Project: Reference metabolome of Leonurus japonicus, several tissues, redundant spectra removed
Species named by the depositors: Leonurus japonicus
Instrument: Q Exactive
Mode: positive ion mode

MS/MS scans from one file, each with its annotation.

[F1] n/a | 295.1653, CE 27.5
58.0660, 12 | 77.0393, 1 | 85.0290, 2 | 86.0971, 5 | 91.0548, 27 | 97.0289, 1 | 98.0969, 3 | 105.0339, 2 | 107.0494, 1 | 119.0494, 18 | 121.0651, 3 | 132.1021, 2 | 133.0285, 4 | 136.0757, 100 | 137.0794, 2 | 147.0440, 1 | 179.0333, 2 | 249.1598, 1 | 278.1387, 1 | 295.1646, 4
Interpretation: [M+H]+ of C15H22N2O4: H-Tyr-Leu-OH, CC(C)CC(NC(=O)C(N)Cc1ccc(O)cc1)C(=O)O, or an isomer much like it. Class: Carboxylic acids and derivatives.
Structure candidates for C15H22N2O4 [M+H]+, most likely first: H-Tyr-Leu-OH, CC(C)CC(NC(=O)C(N)Cc1ccc(O)cc1)C(=O)O 0.40; H-Tyr-Ile-OH, CCC(C)C(NC(=O)C(N)Cc1ccc(O)cc1)C(=O)O 0.09; none of these 0.51

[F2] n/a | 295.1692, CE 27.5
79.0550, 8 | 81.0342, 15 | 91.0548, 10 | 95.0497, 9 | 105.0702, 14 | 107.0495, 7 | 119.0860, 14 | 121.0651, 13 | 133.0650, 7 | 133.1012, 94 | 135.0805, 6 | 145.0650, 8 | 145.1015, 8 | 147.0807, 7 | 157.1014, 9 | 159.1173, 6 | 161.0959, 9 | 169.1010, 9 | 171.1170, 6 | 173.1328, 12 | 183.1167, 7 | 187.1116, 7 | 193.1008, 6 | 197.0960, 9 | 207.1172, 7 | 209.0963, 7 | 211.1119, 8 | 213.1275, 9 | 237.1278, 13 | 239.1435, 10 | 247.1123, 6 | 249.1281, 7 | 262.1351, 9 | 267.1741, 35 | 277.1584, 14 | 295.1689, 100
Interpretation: Assigned ions: 267.1741 C19H23O+, 133.1012 C10H13+, 81.0342 C5H5O+. Ion formula C20H23O2+; adduct and structure open.

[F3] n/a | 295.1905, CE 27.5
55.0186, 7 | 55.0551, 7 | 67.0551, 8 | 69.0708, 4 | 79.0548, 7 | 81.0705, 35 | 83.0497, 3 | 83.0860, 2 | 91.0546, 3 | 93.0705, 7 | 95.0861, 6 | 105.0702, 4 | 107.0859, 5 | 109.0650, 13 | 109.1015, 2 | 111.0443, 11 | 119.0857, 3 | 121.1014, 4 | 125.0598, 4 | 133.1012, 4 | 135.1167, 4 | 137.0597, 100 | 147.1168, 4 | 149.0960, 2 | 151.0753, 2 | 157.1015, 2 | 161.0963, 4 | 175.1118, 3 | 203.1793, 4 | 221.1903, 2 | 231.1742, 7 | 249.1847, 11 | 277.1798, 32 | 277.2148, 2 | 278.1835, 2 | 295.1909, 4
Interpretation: C17H27O4+; most likely C17H26O4 as [M+H]+. No structure assigned.

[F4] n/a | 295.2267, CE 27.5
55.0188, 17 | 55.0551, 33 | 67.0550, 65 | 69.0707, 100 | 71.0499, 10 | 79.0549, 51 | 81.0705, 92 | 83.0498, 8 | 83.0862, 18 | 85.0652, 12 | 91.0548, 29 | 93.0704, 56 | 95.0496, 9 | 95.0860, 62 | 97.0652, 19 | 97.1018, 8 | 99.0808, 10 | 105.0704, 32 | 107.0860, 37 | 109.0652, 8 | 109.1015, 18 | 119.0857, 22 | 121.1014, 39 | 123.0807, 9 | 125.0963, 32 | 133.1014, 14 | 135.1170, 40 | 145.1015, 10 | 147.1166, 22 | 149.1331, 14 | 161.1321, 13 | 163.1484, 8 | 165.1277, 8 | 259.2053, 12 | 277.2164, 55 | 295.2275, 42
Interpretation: Fragment formulas: 81.0705 C6H9+, 69.0707 C5H9+. Ion formula C18H31O3+; adduct and structure open.

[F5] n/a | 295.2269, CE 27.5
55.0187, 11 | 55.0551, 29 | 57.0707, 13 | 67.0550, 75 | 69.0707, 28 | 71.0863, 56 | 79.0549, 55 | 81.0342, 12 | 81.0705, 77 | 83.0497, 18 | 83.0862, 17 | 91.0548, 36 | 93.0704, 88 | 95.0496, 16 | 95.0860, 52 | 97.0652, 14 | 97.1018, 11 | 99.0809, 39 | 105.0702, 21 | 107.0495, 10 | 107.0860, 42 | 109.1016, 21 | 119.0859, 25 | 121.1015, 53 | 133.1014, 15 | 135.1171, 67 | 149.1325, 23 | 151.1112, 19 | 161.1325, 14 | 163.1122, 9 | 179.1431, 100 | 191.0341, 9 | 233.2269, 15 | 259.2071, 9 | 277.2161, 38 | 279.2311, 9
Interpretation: Fragments: 179.1431 C12H19O+, 93.0704 C7H9+, 81.0705 C6H9+. C18H31O3+; most likely C18H30O3 as [M+H]+. No structure assigned.

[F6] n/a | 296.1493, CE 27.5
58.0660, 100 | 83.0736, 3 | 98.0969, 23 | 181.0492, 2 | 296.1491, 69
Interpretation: Main product ions: 98.0969 C6H12N+, 58.0660 C3H8N+. C15H22NO5+; most likely C15H21NO5 as [M+H]+. No structure assigned.

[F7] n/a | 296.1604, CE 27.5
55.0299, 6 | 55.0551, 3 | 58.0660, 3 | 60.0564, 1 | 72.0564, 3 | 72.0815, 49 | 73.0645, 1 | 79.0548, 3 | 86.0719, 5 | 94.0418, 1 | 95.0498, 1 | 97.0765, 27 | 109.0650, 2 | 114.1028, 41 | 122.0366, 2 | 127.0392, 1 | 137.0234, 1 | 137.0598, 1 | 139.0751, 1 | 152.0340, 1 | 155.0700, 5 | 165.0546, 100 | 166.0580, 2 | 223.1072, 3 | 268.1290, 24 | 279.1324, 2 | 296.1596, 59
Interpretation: Fragments: 165.0546 C9H9O3+, 114.1028 C5H12N3+, 97.0765 C5H9N2+, 72.0815 C4H10N+. C14H22N3O4+; most likely C14H21N3O4 as [M+H]+. No structure assigned. Class: Benzene and substituted derivatives.
Structure candidates for C14H21N3O4 [M+H]+, most likely first: COc1ccc(C(=O)OCCCCN=C(N)N)cc1OC (in silico) 0.23; none of these 0.77

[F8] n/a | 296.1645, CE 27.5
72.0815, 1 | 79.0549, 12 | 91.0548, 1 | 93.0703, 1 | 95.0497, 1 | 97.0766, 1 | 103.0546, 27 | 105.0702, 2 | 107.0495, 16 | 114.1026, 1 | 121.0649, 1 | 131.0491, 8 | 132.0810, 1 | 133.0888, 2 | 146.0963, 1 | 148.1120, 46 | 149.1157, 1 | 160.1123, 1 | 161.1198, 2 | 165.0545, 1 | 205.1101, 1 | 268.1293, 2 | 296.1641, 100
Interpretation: Peaks explained: 148.1120 C10H14N+, 131.0491 C9H7O+, 107.0495 C7H7O+, 105.0702 C8H9+, 103.0546 C8H7+, 79.0549 C6H7+. Ion formula C19H22NO2+; adduct and structure open.

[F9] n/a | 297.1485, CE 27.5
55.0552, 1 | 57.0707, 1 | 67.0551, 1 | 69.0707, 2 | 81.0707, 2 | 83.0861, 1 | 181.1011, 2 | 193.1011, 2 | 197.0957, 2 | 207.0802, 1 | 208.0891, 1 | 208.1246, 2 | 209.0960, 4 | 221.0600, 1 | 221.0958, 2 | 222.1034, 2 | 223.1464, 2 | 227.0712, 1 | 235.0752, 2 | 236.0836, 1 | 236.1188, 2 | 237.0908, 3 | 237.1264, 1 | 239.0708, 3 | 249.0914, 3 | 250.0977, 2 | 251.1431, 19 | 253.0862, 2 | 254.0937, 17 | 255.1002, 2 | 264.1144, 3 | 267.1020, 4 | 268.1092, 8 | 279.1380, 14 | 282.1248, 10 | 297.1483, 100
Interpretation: C19H21O3+; most likely C19H20O3 as [M+H]+. No structure assigned. Class: Prenol lipids.
Structure candidates for C19H20O3 [M+H]+, most likely first: Cryptotanshinone, C=C1COc2c1c(O)c(O)c1c3c(ccc21)C(C)(C)CCC3 0.12; none of these 0.88

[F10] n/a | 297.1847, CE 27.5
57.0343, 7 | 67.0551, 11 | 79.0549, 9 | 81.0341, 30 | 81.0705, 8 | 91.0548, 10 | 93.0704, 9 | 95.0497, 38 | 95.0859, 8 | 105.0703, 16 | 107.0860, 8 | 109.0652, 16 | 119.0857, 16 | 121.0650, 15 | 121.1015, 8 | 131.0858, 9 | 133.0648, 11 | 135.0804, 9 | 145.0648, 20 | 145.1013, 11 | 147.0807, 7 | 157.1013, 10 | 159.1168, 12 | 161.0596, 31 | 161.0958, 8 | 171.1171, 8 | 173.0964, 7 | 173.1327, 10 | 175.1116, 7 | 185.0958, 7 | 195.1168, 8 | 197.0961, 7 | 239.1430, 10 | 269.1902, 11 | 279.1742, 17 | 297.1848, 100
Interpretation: Ion formula C20H25O2+; adduct and structure open.

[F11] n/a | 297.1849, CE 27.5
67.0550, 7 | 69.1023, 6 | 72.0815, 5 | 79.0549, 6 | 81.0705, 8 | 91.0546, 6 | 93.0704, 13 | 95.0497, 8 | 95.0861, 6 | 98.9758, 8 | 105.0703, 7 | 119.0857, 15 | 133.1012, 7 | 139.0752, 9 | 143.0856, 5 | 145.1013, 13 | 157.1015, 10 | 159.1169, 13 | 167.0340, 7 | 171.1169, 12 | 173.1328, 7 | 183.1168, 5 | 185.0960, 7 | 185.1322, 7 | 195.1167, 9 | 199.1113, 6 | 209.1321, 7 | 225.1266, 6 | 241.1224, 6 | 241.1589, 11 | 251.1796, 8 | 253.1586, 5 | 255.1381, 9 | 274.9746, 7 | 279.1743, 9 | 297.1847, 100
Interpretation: Ion formula C20H25O2+; adduct and structure open.

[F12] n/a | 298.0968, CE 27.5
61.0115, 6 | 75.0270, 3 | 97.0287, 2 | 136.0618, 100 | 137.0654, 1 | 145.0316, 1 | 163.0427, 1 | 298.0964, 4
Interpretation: 5'-methylthioadenosine, C11H15N5O3S, [M+H]+, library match (level 2). SMILES OC1C(O)C(CSC)OC1n1cnc2c(N)ncnc21. Compound class: Nucleosides, nucleotides, and analogues > 5-deoxyribonucleosides.

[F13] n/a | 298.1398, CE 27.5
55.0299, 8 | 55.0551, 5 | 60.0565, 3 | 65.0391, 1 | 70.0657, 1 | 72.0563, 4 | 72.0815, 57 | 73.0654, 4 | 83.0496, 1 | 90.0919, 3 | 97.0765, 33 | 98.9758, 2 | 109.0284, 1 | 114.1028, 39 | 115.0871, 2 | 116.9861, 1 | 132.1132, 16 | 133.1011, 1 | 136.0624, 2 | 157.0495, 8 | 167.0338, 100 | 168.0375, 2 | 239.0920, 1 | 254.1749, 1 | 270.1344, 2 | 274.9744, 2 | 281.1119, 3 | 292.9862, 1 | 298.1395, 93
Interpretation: C13H20N3O5+; most likely C13H19N3O5 as [M+H]+. No structure assigned. Class: Benzene and substituted derivatives.

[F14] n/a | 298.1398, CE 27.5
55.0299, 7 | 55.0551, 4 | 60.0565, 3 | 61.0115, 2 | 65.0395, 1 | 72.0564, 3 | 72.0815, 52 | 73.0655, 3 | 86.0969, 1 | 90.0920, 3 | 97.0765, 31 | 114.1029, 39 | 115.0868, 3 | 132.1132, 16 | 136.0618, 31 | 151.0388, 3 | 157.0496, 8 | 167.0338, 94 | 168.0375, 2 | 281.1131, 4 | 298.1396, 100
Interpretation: C13H20N3O5+; most likely C13H19N3O5 as [M+H]+. No structure assigned. Class: Benzene and substituted derivatives.

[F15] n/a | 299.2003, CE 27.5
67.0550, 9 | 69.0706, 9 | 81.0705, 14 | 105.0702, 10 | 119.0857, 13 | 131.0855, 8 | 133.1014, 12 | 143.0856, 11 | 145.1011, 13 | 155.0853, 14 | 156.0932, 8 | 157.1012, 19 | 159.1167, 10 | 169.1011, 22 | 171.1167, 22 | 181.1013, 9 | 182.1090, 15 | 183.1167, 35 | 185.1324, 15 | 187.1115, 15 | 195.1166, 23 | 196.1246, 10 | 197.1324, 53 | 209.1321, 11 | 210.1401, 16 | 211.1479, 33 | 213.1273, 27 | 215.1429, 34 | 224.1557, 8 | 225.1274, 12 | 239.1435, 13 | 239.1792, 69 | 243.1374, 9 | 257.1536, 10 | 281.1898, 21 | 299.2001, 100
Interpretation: Ion formula C20H27O2+; adduct and structure open.

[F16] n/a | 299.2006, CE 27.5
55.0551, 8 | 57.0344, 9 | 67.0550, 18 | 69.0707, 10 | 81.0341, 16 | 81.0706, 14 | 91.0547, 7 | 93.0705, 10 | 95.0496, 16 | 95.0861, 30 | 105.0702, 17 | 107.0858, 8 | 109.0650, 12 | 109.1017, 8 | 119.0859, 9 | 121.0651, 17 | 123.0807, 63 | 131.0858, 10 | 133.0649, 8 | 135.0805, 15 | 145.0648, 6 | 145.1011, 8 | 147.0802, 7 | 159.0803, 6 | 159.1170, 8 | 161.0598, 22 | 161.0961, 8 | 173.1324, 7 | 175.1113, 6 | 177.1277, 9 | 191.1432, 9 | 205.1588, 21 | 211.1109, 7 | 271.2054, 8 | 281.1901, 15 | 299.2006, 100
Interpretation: Peaks explained: 123.0807 C8H11O+, 95.0861 C7H11+. Ion formula C20H27O2+; adduct and structure open.

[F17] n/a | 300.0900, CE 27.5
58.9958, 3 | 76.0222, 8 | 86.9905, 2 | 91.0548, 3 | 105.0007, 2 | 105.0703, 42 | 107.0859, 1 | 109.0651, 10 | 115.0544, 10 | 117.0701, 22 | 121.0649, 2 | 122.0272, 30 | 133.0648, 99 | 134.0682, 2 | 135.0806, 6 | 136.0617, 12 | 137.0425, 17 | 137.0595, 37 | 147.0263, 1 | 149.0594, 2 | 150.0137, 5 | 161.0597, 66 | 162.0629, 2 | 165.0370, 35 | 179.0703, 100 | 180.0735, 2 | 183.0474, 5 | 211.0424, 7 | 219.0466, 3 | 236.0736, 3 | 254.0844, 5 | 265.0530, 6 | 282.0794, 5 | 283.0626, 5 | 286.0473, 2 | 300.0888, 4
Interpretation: Fragments: 179.0703 C10H11O3+, 161.0597 C10H9O2+, 133.0648 C9H9O+. C13H18NO5S+; most likely C13H17NO5S as [M+H]+. No structure assigned. Class: Carboxylic acids and derivatives.

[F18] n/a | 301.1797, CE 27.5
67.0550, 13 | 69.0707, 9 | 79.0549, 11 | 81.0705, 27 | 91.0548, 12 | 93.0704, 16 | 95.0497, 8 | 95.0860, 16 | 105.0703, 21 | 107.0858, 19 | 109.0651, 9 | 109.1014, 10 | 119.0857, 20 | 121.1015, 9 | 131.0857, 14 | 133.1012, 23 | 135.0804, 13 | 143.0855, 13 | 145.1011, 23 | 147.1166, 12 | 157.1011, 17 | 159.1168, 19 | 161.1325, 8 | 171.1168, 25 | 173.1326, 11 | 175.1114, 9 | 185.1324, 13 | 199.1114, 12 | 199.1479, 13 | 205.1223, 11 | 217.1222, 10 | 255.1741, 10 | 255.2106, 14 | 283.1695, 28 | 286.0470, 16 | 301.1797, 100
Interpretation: Ion formula C19H25O3+; adduct and structure open.
